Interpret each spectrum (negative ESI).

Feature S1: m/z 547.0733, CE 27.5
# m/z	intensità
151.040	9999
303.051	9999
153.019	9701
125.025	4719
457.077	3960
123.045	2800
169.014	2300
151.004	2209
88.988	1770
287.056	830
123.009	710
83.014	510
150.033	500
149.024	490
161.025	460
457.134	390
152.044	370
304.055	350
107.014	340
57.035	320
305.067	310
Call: Ion formula probably C24H19O15-. Confidence 0.57.
Peak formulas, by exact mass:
83.014 = C4H3O2-
88.988 = C2HO4-
123.045 = C7H7O2-
125.025 = C6H5O3-
149.024 = C8H5O3-
151.040 = C8H7O3-
153.019 = C7H5O4-
161.025 = C9H5O3-
169.014 = C7H5O5-
287.056 = C15H11O6-
303.051 = C15H11O7-
457.077 = C22H17O11-

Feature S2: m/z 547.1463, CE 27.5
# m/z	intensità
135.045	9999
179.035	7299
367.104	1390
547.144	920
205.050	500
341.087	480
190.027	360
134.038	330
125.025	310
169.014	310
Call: Ion formula probably C26H27O13-. Confidence 0.51.
Peak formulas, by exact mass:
135.045 = C8H7O2-
179.035 = C9H7O4-
205.050 = C11H9O4-
367.104 = C17H19O9-
547.144 = precursor

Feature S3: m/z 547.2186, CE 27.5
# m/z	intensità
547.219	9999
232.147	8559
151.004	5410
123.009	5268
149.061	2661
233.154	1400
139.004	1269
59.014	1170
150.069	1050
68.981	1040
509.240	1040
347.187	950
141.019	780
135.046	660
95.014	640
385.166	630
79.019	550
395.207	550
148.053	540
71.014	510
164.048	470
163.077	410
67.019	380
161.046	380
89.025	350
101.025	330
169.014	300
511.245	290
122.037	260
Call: Ion formula probably C28H35O11-. Confidence 0.89.
Peak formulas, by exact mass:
59.014 = C2H3O2-
67.019 = C4H3O-
71.014 = C3H3O2-
79.019 = C5H3O-
89.025 = C3H5O3-
95.014 = C5H3O2-
135.046 = C8H7O2-
141.019 = C6H5O4-
149.061 = C9H9O2-
150.069 = C9H10O2-•
161.046 = C6H9O5-
163.077 = C10H11O2-
232.147 = C15H20O2-•
347.187 = C20H27O5-
385.166 = C22H25O6-
547.219 = precursor

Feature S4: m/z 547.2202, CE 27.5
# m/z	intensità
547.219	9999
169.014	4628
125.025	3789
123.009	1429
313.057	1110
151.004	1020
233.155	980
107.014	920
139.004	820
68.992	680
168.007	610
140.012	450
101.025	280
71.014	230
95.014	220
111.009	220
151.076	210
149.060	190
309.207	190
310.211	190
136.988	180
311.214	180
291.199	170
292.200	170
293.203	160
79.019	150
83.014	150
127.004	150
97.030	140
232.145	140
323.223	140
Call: The ion is C28H35O11-. Confidence 0.99.
Peak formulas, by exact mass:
71.014 = C3H3O2-
95.014 = C5H3O2-
101.025 = C4H5O3-
111.009 = C5H3O3-
125.025 = C6H5O3-
149.060 = C9H9O2-
151.076 = C9H11O2-
168.007 = C7H4O5-•
169.014 = C7H5O5-
233.155 = C15H21O2-
309.207 = C18H29O4-
313.057 = C13H13O9-
547.219 = precursor

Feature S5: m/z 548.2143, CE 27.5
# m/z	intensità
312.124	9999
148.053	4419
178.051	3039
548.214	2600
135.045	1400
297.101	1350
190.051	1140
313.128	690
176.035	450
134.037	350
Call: Level 4: C27H35NO11 | [M-H]-.
Peak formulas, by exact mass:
135.045 = C8H7O2-
148.053 = C9H8O2-•
176.035 = C9H6NO3-
178.051 = C9H8NO3-
190.051 = C10H8NO3-
297.101 = C17H15NO4-•
312.124 = C18H18NO4-
548.214 = precursor

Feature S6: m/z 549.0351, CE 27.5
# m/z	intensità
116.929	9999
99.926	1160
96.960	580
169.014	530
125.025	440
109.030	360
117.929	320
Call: Not annotated.

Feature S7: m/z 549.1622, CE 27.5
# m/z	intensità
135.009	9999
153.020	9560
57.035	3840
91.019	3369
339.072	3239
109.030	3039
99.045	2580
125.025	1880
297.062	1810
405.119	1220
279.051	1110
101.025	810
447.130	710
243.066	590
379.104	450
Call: Ion C26H29O13-, likely [M-H]- of C26H30O13; structure open. Confidence 0.98.
Peak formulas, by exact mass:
57.035 = C3H5O-
99.045 = C5H7O2-
101.025 = C4H5O3-
109.030 = C6H5O2-
125.025 = C6H5O3-
153.020 = C7H5O4-
243.066 = C14H11O4-
279.051 = C13H11O7-
297.062 = C13H13O8-
339.072 = C15H15O9-
379.104 = C18H19O9-
405.119 = C20H21O9-
447.130 = C22H23O10-

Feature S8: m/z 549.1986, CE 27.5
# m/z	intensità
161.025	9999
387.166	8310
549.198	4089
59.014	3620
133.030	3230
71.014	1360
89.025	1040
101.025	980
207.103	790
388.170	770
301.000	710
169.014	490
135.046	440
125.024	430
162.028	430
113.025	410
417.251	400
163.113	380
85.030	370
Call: The ion is C27H33O12-. Likely class: Fatty Acyls. Confidence 1.00.
Peak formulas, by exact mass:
59.014 = C2H3O2-
71.014 = C3H3O2-
89.025 = C3H5O3-
101.025 = C4H5O3-
113.025 = C5H5O3-
125.024 = C6H5O3-
133.030 = C8H5O2-
135.046 = C8H7O2-
161.025 = C9H5O3-
169.014 = C7H5O5-
207.103 = C12H15O3-
387.166 = C18H27O9-
549.198 = precursor

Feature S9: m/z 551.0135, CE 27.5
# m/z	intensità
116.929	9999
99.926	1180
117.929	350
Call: Not annotated.

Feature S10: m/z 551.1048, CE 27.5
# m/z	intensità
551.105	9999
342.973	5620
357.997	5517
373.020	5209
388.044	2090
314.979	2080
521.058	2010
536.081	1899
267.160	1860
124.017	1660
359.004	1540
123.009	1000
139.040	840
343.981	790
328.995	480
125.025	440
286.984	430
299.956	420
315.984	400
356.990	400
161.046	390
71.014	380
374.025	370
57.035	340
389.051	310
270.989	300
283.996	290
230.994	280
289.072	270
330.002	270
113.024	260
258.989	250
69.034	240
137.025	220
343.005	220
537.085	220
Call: Ion C24H23O15-, likely [M-H]- of C24H24O15; structure open. Confidence 0.99.
Peak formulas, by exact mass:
57.035 = C3H5O-
69.034 = C4H5O-
71.014 = C3H3O2-
113.024 = C5H5O3-
124.017 = C6H4O3-•
125.025 = C6H5O3-
139.040 = C7H7O3-
161.046 = C6H9O5-
289.072 = C15H13O6-
373.020 = C17H9O10-
388.044 = C18H12O10-•
389.051 = C18H13O10-
521.058 = C22H17O15-
536.081 = C23H20O15-•
551.105 = precursor
Structure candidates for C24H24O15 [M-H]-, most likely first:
COc1c(OC)c2oc(=O)c3c(OC4OC(CO)C(O)C(O)C4O)c(OC)c(OC)c4oc(=O)c(c1O)c2c43 (in silico) (0.09)
COc1c(OC)c2oc(=O)c3c(OC)c(OC4OC(CO)C(O)C(O)C4O)c(OC)c4oc(=O)c(c1O)c2c43 (in silico) (0.03)
none of these (0.88)

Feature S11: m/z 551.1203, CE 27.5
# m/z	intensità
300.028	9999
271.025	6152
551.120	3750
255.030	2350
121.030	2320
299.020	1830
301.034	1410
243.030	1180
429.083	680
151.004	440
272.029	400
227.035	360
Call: Ion C28H23O12-, likely [M-H]- of C28H24O12; structure open. Likely class: Flavonoids. Confidence 1.00.
Peak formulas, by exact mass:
121.030 = C7H5O2-
243.030 = C13H7O5-
300.028 = C15H8O7-•
429.083 = C21H17O10-
551.120 = precursor
Structure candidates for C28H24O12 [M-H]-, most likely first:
CC1OC(Oc2c(-c3ccc(O)c(O)c3)oc3cc(O)cc(O)c3c2=O)C(OC(=O)c2ccccc2)C(O)C1O (in silico) (0.19)
CC1OC(Oc2c(-c3ccc(O)c(O)c3)oc3cc(O)cc(O)c3c2=O)C(O)C(OC(=O)c2ccccc2)C1O (in silico) (0.03)
none of these (0.78)

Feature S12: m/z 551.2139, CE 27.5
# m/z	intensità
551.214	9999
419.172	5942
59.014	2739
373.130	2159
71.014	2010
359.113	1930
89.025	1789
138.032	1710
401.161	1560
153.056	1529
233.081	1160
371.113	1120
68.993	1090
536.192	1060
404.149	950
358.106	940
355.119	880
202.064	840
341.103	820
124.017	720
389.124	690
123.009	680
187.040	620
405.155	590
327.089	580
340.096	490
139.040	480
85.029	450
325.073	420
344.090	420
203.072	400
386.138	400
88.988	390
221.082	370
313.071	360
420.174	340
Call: Ion C27H35O12-, likely [M-H]- of C27H36O12; structure open. Likely class: Lignan glycosides. Confidence 1.00.
Peak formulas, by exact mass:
59.014 = C2H3O2-
71.014 = C3H3O2-
85.029 = C4H5O2-
88.988 = C2HO4-
89.025 = C3H5O3-
124.017 = C6H4O3-•
138.032 = C7H6O3-•
139.040 = C7H7O3-
153.056 = C8H9O3-
187.040 = C11H7O3-
202.064 = C12H10O3-•
203.072 = C12H11O3-
221.082 = C12H13O4-
313.071 = C17H13O6-
327.089 = C18H15O6-
341.103 = C19H17O6-
355.119 = C20H19O6-
358.106 = C19H18O7-•
359.113 = C19H19O7-
371.113 = C20H19O7-
373.130 = C20H21O7-
389.124 = C20H21O8-
401.161 = C22H25O7-
404.149 = C21H24O8-•
405.155 = C21H25O8-
419.172 = C22H27O8-
536.192 = C26H32O12-•
551.214 = precursor

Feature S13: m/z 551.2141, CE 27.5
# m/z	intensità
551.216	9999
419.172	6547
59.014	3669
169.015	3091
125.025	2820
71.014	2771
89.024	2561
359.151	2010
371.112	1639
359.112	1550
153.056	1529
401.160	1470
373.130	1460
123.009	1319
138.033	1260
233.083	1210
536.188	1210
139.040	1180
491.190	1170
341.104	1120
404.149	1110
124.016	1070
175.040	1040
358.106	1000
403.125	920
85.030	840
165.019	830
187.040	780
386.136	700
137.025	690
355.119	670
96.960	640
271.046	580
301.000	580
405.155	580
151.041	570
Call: The ion is C27H35O12-. Confidence 1.00.
Peak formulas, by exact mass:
59.014 = C2H3O2-
71.014 = C3H3O2-
85.030 = C4H5O2-
89.024 = C3H5O3-
124.016 = C6H4O3-•
125.025 = C6H5O3-
137.025 = C7H5O3-
138.033 = C7H6O3-•
139.040 = C7H7O3-
151.041 = C8H7O3-
153.056 = C8H9O3-
165.019 = C8H5O4-
169.015 = C7H5O5-
175.040 = C10H7O3-
187.040 = C11H7O3-
233.083 = C13H13O4-
271.046 = C11H11O8-
341.104 = C19H17O6-
355.119 = C20H19O6-
358.106 = C19H18O7-•
359.151 = C20H23O6-
373.130 = C20H21O7-
403.125 = C17H23O11-
404.149 = C21H24O8-•
419.172 = C22H27O8-
551.216 = precursor

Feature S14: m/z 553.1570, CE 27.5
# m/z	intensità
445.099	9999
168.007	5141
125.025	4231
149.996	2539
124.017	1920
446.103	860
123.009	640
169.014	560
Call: Ion C25H29O14-, likely [M-H]- of C25H30O14; structure open. Confidence 0.98.
Peak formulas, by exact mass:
124.017 = C6H4O3-•
125.025 = C6H5O3-
168.007 = C7H4O5-•
169.014 = C7H5O5-
445.099 = C18H21O13-

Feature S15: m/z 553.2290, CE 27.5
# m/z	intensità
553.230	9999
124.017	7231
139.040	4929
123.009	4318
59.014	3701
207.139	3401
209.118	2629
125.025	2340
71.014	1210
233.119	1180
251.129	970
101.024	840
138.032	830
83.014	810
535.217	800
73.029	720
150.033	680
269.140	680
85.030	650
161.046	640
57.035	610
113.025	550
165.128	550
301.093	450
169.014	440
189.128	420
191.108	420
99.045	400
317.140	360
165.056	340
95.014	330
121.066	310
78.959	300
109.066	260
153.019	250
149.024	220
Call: Ion C27H37O12-, likely [M-H]- of C27H38O12; structure open. Confidence 0.99.
Peak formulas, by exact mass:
57.035 = C3H5O-
59.014 = C2H3O2-
71.014 = C3H3O2-
73.029 = C3H5O2-
83.014 = C4H3O2-
85.030 = C4H5O2-
95.014 = C5H3O2-
99.045 = C5H7O2-
101.024 = C4H5O3-
113.025 = C5H5O3-
121.066 = C8H9O-
124.017 = C6H4O3-•
125.025 = C6H5O3-
138.032 = C7H6O3-•
139.040 = C7H7O3-
161.046 = C6H9O5-
165.056 = C9H9O3-
165.128 = C11H17O-
169.014 = C7H5O5-
189.128 = C13H17O-
191.108 = C12H15O2-
207.139 = C13H19O2-
209.118 = C12H17O3-
233.119 = C14H17O3-
251.129 = C14H19O4-
269.140 = C14H21O5-
301.093 = C13H17O8-
317.140 = C18H21O5-
553.230 = precursor

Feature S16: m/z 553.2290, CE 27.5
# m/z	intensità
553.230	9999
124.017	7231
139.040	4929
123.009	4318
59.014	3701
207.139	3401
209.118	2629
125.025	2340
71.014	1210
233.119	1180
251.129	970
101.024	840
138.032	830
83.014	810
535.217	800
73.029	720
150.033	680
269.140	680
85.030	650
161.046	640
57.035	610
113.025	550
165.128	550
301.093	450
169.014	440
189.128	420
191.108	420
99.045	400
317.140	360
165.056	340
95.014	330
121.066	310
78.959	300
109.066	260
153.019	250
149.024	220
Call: Ion C27H37O12-, likely [M-H]- of C27H38O12; structure open. Confidence 0.99.
Peak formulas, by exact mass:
57.035 = C3H5O-
59.014 = C2H3O2-
71.014 = C3H3O2-
73.029 = C3H5O2-
83.014 = C4H3O2-
85.030 = C4H5O2-
95.014 = C5H3O2-
99.045 = C5H7O2-
101.024 = C4H5O3-
113.025 = C5H5O3-
121.066 = C8H9O-
124.017 = C6H4O3-•
125.025 = C6H5O3-
138.032 = C7H6O3-•
139.040 = C7H7O3-
161.046 = C6H9O5-
165.056 = C9H9O3-
165.128 = C11H17O-
169.014 = C7H5O5-
189.128 = C13H17O-
191.108 = C12H15O2-
207.139 = C13H19O2-
209.118 = C12H17O3-
233.119 = C14H17O3-
251.129 = C14H19O4-
269.140 = C14H21O5-
301.093 = C13H17O8-
317.140 = C18H21O5-
553.230 = precursor

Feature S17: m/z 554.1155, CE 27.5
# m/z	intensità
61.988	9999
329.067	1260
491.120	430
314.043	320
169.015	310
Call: Unassigned.

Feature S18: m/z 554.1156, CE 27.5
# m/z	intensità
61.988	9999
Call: Precursor ion composition C23H24NO15-; no structure assigned.

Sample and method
Source given for the study: Persicaria chinensis
MS platform: Q Exactive
Project: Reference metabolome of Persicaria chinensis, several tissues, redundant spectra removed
